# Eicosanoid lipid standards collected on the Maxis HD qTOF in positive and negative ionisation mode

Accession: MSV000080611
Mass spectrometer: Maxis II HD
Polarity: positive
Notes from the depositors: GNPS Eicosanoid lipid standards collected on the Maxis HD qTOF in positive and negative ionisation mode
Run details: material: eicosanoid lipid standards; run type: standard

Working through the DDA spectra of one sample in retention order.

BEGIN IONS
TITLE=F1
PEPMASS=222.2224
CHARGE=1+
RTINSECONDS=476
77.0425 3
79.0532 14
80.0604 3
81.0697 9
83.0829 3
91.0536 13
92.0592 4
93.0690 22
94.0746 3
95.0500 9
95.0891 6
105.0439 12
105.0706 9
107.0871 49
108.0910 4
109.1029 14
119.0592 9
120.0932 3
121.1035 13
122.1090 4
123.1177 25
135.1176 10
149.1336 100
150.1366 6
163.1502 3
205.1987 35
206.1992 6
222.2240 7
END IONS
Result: Ion formula C15H28N+; adduct and structure open. (p = 0.99).
Fragment ions: m/z 222.2240 C15H28N+ precursor | m/z 149.1336 C11H17+ loss of C4H11N | m/z 135.1176 C10H15+ loss of C5H13N | m/z 123.1177 C9H15+ loss of C6H13N | m/z 121.1035 C9H13+ loss of C6H15N | m/z 109.1029 C8H13+ loss of C7H15N | m/z 107.0871 C8H11+ loss of C7H17N | m/z 105.0706 C8H9+ loss of C7H19N | m/z 93.0690 C7H9+ loss of C8H19N | m/z 91.0536 C7H7+ loss of C8H21N | m/z 81.0697 C6H9+ loss of C9H19N | m/z 79.0532 C6H7+ loss of C9H21N

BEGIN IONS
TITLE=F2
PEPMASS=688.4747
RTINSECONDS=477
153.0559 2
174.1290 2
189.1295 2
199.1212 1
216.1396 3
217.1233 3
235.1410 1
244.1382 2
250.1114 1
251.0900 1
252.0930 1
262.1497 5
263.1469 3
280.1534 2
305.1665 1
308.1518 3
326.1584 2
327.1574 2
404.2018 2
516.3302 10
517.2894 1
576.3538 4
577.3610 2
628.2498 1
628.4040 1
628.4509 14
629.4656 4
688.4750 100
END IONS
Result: No annotation.

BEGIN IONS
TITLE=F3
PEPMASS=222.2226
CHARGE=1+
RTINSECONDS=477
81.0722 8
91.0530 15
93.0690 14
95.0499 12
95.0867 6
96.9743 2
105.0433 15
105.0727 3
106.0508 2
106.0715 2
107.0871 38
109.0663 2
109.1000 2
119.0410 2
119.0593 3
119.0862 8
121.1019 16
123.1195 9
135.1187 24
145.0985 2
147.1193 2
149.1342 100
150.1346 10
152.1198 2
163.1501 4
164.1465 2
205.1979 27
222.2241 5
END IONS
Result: Ion formula C15H28N+; adduct and structure open. (p = 0.99).
Fragment ions: m/z 222.2241 C15H28N+ precursor | m/z 205.1979 C15H25+ loss of NH3 | m/z 149.1342 C11H17+ loss of C4H11N | m/z 135.1187 C10H15+ loss of C5H13N | m/z 121.1019 C9H13+ loss of C6H15N | m/z 119.0862 C9H11+ loss of C6H17N | m/z 107.0871 C8H11+ loss of C7H17N | m/z 95.0867 C7H11+ loss of C8H17N | m/z 93.0690 C7H9+ loss of C8H19N

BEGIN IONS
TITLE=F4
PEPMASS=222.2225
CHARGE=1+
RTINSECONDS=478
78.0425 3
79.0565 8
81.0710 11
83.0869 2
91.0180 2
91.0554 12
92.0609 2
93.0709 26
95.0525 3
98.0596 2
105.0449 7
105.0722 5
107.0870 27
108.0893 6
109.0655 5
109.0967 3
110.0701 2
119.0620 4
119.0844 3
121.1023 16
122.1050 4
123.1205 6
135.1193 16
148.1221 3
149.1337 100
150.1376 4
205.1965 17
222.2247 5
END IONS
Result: Ion formula C15H28N+; adduct and structure open. (p = 0.99).
Fragment ions: m/z 222.2247 C15H28N+ precursor | m/z 205.1965 C15H25+ loss of NH3 | m/z 149.1337 C11H17+ loss of C4H11N | m/z 135.1193 C10H15+ loss of C5H13N | m/z 121.1023 C9H13+ loss of C6H15N | m/z 107.0870 C8H11+ loss of C7H17N | m/z 105.0722 C8H9+ loss of C7H19N | m/z 93.0709 C7H9+ loss of C8H19N | m/z 91.0554 C7H7+ loss of C8H21N | m/z 81.0710 C6H9+ loss of C9H19N

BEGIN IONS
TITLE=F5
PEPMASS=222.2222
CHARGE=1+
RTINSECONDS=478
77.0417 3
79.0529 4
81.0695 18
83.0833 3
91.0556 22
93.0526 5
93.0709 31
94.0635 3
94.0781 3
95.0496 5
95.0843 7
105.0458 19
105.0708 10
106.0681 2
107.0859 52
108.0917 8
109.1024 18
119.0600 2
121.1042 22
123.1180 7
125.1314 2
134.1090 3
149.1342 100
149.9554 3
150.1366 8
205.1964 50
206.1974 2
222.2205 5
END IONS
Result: Ion formula C15H28N+; adduct and structure open. (p = 0.99).
Fragment ions: m/z 222.2205 C15H28N+ precursor | m/z 205.1964 C15H25+ loss of NH3 | m/z 149.1342 C11H17+ loss of C4H11N | m/z 123.1180 C9H15+ loss of C6H13N | m/z 109.1024 C8H13+ loss of C7H15N | m/z 107.0859 C8H11+ loss of C7H17N | m/z 105.0708 C8H9+ loss of C7H19N | m/z 93.0709 C7H9+ loss of C8H19N | m/z 91.0556 C7H7+ loss of C8H21N | m/z 81.0695 C6H9+ loss of C9H19N

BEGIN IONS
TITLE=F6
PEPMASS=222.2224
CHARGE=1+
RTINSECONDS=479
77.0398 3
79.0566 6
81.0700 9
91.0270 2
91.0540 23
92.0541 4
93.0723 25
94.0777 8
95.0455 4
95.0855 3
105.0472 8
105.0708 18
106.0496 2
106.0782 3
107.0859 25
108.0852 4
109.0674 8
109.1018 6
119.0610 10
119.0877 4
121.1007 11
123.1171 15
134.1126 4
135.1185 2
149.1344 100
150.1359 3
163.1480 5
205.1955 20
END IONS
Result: Ion formula C15H28N+; adduct and structure open. (p = 0.99).
Fragment ions: m/z 205.1955 C15H25+ loss of NH3 | m/z 163.1480 C12H19+ loss of C3H9N | m/z 149.1344 C11H17+ loss of C4H11N | m/z 123.1171 C9H15+ loss of C6H13N | m/z 121.1007 C9H13+ loss of C6H15N | m/z 109.1018 C8H13+ loss of C7H15N | m/z 107.0859 C8H11+ loss of C7H17N | m/z 105.0708 C8H9+ loss of C7H19N | m/z 91.0540 C7H7+ loss of C8H21N | m/z 81.0700 C6H9+ loss of C9H19N

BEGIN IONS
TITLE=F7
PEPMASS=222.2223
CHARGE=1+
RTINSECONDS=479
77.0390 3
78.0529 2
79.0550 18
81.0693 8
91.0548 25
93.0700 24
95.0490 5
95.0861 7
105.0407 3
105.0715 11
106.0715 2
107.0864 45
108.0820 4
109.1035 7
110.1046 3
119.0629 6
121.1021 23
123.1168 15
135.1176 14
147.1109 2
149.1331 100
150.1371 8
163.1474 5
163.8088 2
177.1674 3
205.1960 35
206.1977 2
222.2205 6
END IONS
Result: Ion formula C15H28N+; adduct and structure open. (p = 0.99).
Fragment ions: m/z 222.2205 C15H28N+ precursor | m/z 205.1960 C15H25+ loss of NH3 | m/z 149.1331 C11H17+ loss of C4H11N | m/z 135.1176 C10H15+ loss of C5H13N | m/z 123.1168 C9H15+ loss of C6H13N | m/z 121.1021 C9H13+ loss of C6H15N | m/z 109.1035 C8H13+ loss of C7H15N | m/z 108.0820 C7H10N+ loss of C8H18 | m/z 107.0864 C8H11+ loss of C7H17N | m/z 105.0715 C8H9+ loss of C7H19N | m/z 95.0861 C7H11+ loss of C8H17N | m/z 93.0700 C7H9+ loss of C8H19N | m/z 91.0548 C7H7+ loss of C8H21N | m/z 81.0693 C6H9+ loss of C9H19N | m/z 79.0550 C6H7+ loss of C9H21N

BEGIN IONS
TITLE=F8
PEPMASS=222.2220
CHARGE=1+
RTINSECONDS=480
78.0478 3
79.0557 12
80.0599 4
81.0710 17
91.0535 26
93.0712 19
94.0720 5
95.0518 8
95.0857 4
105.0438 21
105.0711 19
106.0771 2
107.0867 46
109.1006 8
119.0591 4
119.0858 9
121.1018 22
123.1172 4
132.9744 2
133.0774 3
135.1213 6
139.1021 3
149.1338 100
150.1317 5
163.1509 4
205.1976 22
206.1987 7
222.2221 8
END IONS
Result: Ion formula C15H28N+; adduct and structure open. (p = 0.99).
Fragment ions: m/z 222.2221 C15H28N+ precursor | m/z 205.1976 C15H25+ loss of NH3 | m/z 149.1338 C11H17+ loss of C4H11N | m/z 123.1172 C9H15+ loss of C6H13N | m/z 121.1018 C9H13+ loss of C6H15N | m/z 119.0858 C9H11+ loss of C6H17N | m/z 109.1006 C8H13+ loss of C7H15N | m/z 107.0867 C8H11+ loss of C7H17N | m/z 105.0711 C8H9+ loss of C7H19N | m/z 95.0857 C7H11+ loss of C8H17N | m/z 93.0712 C7H9+ loss of C8H19N | m/z 91.0535 C7H7+ loss of C8H21N | m/z 81.0710 C6H9+ loss of C9H19N | m/z 79.0557 C6H7+ loss of C9H21N

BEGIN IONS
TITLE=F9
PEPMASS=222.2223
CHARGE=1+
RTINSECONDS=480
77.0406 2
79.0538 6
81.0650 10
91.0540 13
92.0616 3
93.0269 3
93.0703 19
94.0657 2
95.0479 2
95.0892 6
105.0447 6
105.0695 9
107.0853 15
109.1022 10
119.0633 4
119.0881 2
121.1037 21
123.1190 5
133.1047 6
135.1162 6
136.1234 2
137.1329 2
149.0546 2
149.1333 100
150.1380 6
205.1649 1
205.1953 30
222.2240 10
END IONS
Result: Ion formula C15H28N+; adduct and structure open. (p = 0.99).
Fragment ions: m/z 222.2240 C15H28N+ precursor | m/z 205.1953 C15H25+ loss of NH3 | m/z 149.1333 C11H17+ loss of C4H11N | m/z 135.1162 C10H15+ loss of C5H13N | m/z 123.1190 C9H15+ loss of C6H13N | m/z 109.1022 C8H13+ loss of C7H15N | m/z 107.0853 C8H11+ loss of C7H17N | m/z 105.0695 C8H9+ loss of C7H19N | m/z 93.0703 C7H9+ loss of C8H19N | m/z 91.0540 C7H7+ loss of C8H21N | m/z 79.0538 C6H7+ loss of C9H21N

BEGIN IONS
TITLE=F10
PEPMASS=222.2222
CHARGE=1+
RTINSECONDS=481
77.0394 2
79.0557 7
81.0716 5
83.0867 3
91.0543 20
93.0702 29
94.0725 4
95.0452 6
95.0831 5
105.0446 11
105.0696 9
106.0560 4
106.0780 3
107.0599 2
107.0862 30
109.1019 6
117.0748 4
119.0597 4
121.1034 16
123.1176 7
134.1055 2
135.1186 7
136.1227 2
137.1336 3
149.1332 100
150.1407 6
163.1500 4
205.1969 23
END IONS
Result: Ion formula C15H28N+; adduct and structure open. (p = 0.99).
Fragment ions: m/z 205.1969 C15H25+ loss of NH3 | m/z 163.1500 C12H19+ loss of C3H9N | m/z 149.1332 C11H17+ loss of C4H11N | m/z 135.1186 C10H15+ loss of C5H13N | m/z 123.1176 C9H15+ loss of C6H13N | m/z 121.1034 C9H13+ loss of C6H15N | m/z 109.1019 C8H13+ loss of C7H15N | m/z 107.0862 C8H11+ loss of C7H17N | m/z 105.0696 C8H9+ loss of C7H19N | m/z 93.0702 C7H9+ loss of C8H19N | m/z 91.0543 C7H7+ loss of C8H21N | m/z 81.0716 C6H9+ loss of C9H19N | m/z 79.0557 C6H7+ loss of C9H21N

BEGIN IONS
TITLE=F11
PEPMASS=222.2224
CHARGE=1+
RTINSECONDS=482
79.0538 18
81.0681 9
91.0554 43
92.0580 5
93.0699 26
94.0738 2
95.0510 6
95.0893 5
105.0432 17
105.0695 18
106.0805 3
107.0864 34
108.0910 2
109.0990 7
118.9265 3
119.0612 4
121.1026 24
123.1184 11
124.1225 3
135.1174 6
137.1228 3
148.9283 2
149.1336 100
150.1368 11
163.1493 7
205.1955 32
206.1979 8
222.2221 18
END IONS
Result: Ion formula C15H28N+; adduct and structure open. (p = 0.99).
Fragment ions: m/z 222.2221 C15H28N+ precursor | m/z 205.1955 C15H25+ loss of NH3 | m/z 163.1493 C12H19+ loss of C3H9N | m/z 149.1336 C11H17+ loss of C4H11N | m/z 135.1174 C10H15+ loss of C5H13N | m/z 123.1184 C9H15+ loss of C6H13N | m/z 121.1026 C9H13+ loss of C6H15N | m/z 107.0864 C8H11+ loss of C7H17N | m/z 105.0695 C8H9+ loss of C7H19N | m/z 93.0699 C7H9+ loss of C8H19N | m/z 91.0554 C7H7+ loss of C8H21N | m/z 79.0538 C6H7+ loss of C9H21N

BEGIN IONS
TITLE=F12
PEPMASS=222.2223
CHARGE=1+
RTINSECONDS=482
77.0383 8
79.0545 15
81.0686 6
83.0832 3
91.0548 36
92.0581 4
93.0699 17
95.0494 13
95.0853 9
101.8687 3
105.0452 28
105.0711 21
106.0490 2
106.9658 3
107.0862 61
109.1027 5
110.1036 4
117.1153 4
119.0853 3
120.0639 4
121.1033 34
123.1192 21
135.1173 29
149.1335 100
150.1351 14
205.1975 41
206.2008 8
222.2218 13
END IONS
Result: Ion formula C15H28N+; adduct and structure open. (p = 0.99).
Fragment ions: m/z 222.2218 C15H28N+ precursor | m/z 205.1975 C15H25+ loss of NH3 | m/z 149.1335 C11H17+ loss of C4H11N | m/z 135.1173 C10H15+ loss of C5H13N | m/z 123.1192 C9H15+ loss of C6H13N | m/z 121.1033 C9H13+ loss of C6H15N | m/z 109.1027 C8H13+ loss of C7H15N | m/z 107.0862 C8H11+ loss of C7H17N | m/z 105.0711 C8H9+ loss of C7H19N | m/z 95.0853 C7H11+ loss of C8H17N | m/z 93.0699 C7H9+ loss of C8H19N | m/z 91.0548 C7H7+ loss of C8H21N | m/z 79.0545 C6H7+ loss of C9H21N | m/z 77.0383 C6H5+ loss of C9H23N

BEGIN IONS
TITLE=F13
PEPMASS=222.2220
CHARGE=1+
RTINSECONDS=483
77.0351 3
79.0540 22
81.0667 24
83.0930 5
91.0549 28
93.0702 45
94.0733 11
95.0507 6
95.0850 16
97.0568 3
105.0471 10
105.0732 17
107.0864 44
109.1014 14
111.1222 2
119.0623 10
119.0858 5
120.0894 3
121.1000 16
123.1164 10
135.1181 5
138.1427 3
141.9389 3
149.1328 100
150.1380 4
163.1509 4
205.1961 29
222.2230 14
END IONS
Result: Ion formula C15H28N+; adduct and structure open. (p = 0.99).
Fragment ions: m/z 222.2230 C15H28N+ precursor | m/z 205.1961 C15H25+ loss of NH3 | m/z 149.1328 C11H17+ loss of C4H11N | m/z 135.1181 C10H15+ loss of C5H13N | m/z 123.1164 C9H15+ loss of C6H13N | m/z 119.0858 C9H11+ loss of C6H17N | m/z 109.1014 C8H13+ loss of C7H15N | m/z 107.0864 C8H11+ loss of C7H17N | m/z 95.0850 C7H11+ loss of C8H17N | m/z 93.0702 C7H9+ loss of C8H19N | m/z 91.0549 C7H7+ loss of C8H21N | m/z 79.0540 C6H7+ loss of C9H21N

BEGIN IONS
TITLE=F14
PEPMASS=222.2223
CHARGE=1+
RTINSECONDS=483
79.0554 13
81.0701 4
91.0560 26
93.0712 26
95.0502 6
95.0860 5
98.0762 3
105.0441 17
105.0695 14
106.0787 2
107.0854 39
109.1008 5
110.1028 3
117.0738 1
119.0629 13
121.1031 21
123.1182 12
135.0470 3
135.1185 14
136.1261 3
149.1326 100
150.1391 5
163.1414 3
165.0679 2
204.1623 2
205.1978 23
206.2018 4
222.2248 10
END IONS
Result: Ion formula C15H28N+; adduct and structure open. (p = 0.99).
Fragment ions: m/z 222.2248 C15H28N+ precursor | m/z 205.1978 C15H25+ loss of NH3 | m/z 149.1326 C11H17+ loss of C4H11N | m/z 135.1185 C10H15+ loss of C5H13N | m/z 123.1182 C9H15+ loss of C6H13N | m/z 121.1031 C9H13+ loss of C6H15N | m/z 109.1008 C8H13+ loss of C7H15N | m/z 107.0854 C8H11+ loss of C7H17N | m/z 105.0695 C8H9+ loss of C7H19N | m/z 95.0860 C7H11+ loss of C8H17N | m/z 93.0712 C7H9+ loss of C8H19N | m/z 91.0560 C7H7+ loss of C8H21N | m/z 79.0554 C6H7+ loss of C9H21N

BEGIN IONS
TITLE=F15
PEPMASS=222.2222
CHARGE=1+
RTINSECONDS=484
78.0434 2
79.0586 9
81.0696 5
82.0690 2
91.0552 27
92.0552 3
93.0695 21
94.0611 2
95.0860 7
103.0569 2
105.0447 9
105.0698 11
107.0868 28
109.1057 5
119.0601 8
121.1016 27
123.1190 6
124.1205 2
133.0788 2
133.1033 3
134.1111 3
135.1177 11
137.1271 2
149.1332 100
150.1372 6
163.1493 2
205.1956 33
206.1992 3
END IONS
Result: Ion formula C15H28N+; adduct and structure open. (p = 0.99).
Fragment ions: m/z 205.1956 C15H25+ loss of NH3 | m/z 149.1332 C11H17+ loss of C4H11N | m/z 135.1177 C10H15+ loss of C5H13N | m/z 123.1190 C9H15+ loss of C6H13N | m/z 121.1016 C9H13+ loss of C6H15N | m/z 107.0868 C8H11+ loss of C7H17N | m/z 105.0698 C8H9+ loss of C7H19N | m/z 95.0860 C7H11+ loss of C8H17N | m/z 93.0695 C7H9+ loss of C8H19N | m/z 91.0552 C7H7+ loss of C8H21N | m/z 81.0696 C6H9+ loss of C9H19N

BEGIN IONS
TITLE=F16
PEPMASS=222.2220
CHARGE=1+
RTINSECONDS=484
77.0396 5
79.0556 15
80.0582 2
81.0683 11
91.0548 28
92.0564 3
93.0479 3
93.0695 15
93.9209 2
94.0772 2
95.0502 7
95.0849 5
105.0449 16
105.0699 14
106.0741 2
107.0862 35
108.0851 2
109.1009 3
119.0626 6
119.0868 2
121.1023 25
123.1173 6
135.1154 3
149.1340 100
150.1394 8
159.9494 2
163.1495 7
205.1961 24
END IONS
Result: Ion formula C15H28N+; adduct and structure open. (p = 0.99).
Fragment ions: m/z 205.1961 C15H25+ loss of NH3 | m/z 163.1495 C12H19+ loss of C3H9N | m/z 149.1340 C11H17+ loss of C4H11N | m/z 123.1173 C9H15+ loss of C6H13N | m/z 121.1023 C9H13+ loss of C6H15N | m/z 107.0862 C8H11+ loss of C7H17N | m/z 105.0699 C8H9+ loss of C7H19N | m/z 95.0849 C7H11+ loss of C8H17N | m/z 93.0695 C7H9+ loss of C8H19N | m/z 91.0548 C7H7+ loss of C8H21N | m/z 79.0556 C6H7+ loss of C9H21N | m/z 77.0396 C6H5+ loss of C9H23N

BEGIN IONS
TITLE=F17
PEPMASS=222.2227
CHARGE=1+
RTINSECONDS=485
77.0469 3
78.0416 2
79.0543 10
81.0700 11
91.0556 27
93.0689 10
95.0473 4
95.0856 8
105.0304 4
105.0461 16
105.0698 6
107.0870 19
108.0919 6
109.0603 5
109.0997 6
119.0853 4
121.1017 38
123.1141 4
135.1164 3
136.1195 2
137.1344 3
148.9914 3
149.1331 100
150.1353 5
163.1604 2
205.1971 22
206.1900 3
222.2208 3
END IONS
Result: Ion formula C15H28N+; adduct and structure open. (p = 0.99).
Fragment ions: m/z 222.2208 C15H28N+ precursor | m/z 205.1971 C15H25+ loss of NH3 | m/z 149.1331 C11H17+ loss of C4H11N | m/z 121.1017 C9H13+ loss of C6H15N | m/z 119.0853 C9H11+ loss of C6H17N | m/z 107.0870 C8H11+ loss of C7H17N | m/z 105.0698 C8H9+ loss of C7H19N | m/z 95.0856 C7H11+ loss of C8H17N | m/z 93.0689 C7H9+ loss of C8H19N | m/z 91.0556 C7H7+ loss of C8H21N | m/z 81.0700 C6H9+ loss of C9H19N | m/z 79.0543 C6H7+ loss of C9H21N

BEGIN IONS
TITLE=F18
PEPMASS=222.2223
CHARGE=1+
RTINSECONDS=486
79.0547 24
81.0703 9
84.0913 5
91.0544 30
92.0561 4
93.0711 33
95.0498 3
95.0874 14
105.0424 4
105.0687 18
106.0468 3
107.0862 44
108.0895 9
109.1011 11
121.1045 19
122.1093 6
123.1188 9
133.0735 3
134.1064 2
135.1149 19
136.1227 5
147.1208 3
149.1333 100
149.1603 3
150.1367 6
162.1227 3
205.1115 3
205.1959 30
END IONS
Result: Ion formula C15H28N+; adduct and structure open. (p = 0.99).
Fragment ions: m/z 205.1959 C15H25+ loss of NH3 | m/z 149.1333 C11H17+ loss of C4H11N | m/z 123.1188 C9H15+ loss of C6H13N | m/z 109.1011 C8H13+ loss of C7H15N | m/z 107.0862 C8H11+ loss of C7H17N | m/z 95.0874 C7H11+ loss of C8H17N | m/z 93.0711 C7H9+ loss of C8H19N | m/z 91.0544 C7H7+ loss of C8H21N | m/z 81.0703 C6H9+ loss of C9H19N | m/z 79.0547 C6H7+ loss of C9H21N

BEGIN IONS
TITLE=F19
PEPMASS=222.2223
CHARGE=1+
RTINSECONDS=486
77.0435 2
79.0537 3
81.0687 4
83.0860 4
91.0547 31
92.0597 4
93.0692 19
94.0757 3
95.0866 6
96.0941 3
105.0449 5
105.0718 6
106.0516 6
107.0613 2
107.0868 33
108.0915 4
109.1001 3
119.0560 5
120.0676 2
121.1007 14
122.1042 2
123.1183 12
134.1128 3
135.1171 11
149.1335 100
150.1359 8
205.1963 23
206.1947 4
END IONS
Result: Ion formula C15H28N+; adduct and structure open. (p = 0.99).
Fragment ions: m/z 205.1963 C15H25+ loss of NH3 | m/z 149.1335 C11H17+ loss of C4H11N | m/z 135.1171 C10H15+ loss of C5H13N | m/z 123.1183 C9H15+ loss of C6H13N | m/z 121.1007 C9H13+ loss of C6H15N | m/z 107.0868 C8H11+ loss of C7H17N | m/z 105.0718 C8H9+ loss of C7H19N | m/z 95.0866 C7H11+ loss of C8H17N | m/z 93.0692 C7H9+ loss of C8H19N | m/z 91.0547 C7H7+ loss of C8H21N | m/z 83.0860 C6H11+ loss of C9H17N | m/z 81.0687 C6H9+ loss of C9H19N

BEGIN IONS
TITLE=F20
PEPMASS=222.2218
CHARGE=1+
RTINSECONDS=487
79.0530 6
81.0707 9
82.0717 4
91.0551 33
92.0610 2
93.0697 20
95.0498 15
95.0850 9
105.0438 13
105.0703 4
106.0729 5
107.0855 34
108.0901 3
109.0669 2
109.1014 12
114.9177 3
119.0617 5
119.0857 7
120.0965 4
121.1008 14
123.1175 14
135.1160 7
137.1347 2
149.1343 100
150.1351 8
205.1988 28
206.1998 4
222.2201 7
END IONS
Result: Ion formula C15H28N+; adduct and structure open. (p = 0.99).
Fragment ions: m/z 149.1343 C11H17+ loss of C4H11N | m/z 135.1160 C10H15+ loss of C5H13N | m/z 123.1175 C9H15+ loss of C6H13N | m/z 121.1008 C9H13+ loss of C6H15N | m/z 119.0857 C9H11+ loss of C6H17N | m/z 109.1014 C8H13+ loss of C7H15N | m/z 107.0855 C8H11+ loss of C7H17N | m/z 105.0703 C8H9+ loss of C7H19N | m/z 95.0850 C7H11+ loss of C8H17N | m/z 93.0697 C7H9+ loss of C8H19N | m/z 91.0551 C7H7+ loss of C8H21N | m/z 81.0707 C6H9+ loss of C9H19N

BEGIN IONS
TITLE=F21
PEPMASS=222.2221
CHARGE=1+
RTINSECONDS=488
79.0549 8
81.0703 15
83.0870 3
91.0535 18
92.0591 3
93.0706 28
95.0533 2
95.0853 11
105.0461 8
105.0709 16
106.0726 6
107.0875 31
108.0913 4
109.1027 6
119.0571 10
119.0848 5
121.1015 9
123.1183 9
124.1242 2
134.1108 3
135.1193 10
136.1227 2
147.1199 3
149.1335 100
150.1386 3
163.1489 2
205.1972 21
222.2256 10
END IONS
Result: Ion formula C15H28N+; adduct and structure open. (p = 0.99).
Fragment ions: m/z 222.2256 C15H28N+ precursor | m/z 205.1972 C15H25+ loss of NH3 | m/z 149.1335 C11H17+ loss of C4H11N | m/z 135.1193 C10H15+ loss of C5H13N | m/z 123.1183 C9H15+ loss of C6H13N | m/z 121.1015 C9H13+ loss of C6H15N | m/z 119.0848 C9H11+ loss of C6H17N | m/z 109.1027 C8H13+ loss of C7H15N | m/z 107.0875 C8H11+ loss of C7H17N | m/z 105.0709 C8H9+ loss of C7H19N | m/z 95.0853 C7H11+ loss of C8H17N | m/z 93.0706 C7H9+ loss of C8H19N | m/z 91.0535 C7H7+ loss of C8H21N | m/z 81.0703 C6H9+ loss of C9H19N | m/z 79.0549 C6H7+ loss of C9H21N

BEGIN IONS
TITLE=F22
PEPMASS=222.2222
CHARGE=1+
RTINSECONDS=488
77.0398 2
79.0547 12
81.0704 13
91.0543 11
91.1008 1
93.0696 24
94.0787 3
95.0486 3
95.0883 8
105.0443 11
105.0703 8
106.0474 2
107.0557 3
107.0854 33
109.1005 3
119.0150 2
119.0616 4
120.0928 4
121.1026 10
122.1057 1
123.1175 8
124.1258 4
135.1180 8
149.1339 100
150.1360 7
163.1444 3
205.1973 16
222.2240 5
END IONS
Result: Ion formula C15H28N+; adduct and structure open. (p = 0.99).
Fragment ions: m/z 222.2240 C15H28N+ precursor | m/z 205.1973 C15H25+ loss of NH3 | m/z 149.1339 C11H17+ loss of C4H11N | m/z 135.1180 C10H15+ loss of C5H13N | m/z 123.1175 C9H15+ loss of C6H13N | m/z 121.1026 C9H13+ loss of C6H15N | m/z 107.0854 C8H11+ loss of C7H17N | m/z 105.0703 C8H9+ loss of C7H19N | m/z 93.0696 C7H9+ loss of C8H19N | m/z 91.0543 C7H7+ loss of C8H21N | m/z 81.0704 C6H9+ loss of C9H19N | m/z 79.0547 C6H7+ loss of C9H21N
